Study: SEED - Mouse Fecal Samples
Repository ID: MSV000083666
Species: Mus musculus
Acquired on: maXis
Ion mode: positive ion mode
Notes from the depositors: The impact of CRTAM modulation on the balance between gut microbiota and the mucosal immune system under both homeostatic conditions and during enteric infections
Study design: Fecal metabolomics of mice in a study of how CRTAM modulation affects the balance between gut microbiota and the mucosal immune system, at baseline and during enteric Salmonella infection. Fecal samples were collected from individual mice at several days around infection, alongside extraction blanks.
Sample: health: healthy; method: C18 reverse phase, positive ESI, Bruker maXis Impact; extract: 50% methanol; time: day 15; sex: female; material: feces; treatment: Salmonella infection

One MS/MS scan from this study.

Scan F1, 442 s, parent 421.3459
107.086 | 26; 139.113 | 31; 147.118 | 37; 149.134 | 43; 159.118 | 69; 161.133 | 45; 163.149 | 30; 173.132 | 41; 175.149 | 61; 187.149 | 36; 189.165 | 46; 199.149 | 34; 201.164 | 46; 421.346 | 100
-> Ion formula C30H45O+; adduct and structure open. (p = 0.98).
Annotated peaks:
107.086: C8H11+
139.113: C9H15O+
147.118: C11H15+
149.134: C11H17+
159.118: C12H15+
161.133: C12H17+
163.149: C12H19+
173.132: C13H17+
175.149: C13H19+
187.149: C14H19+
189.165: C14H21+
199.149: C15H19+
201.164: C15H21+
421.346: precursor
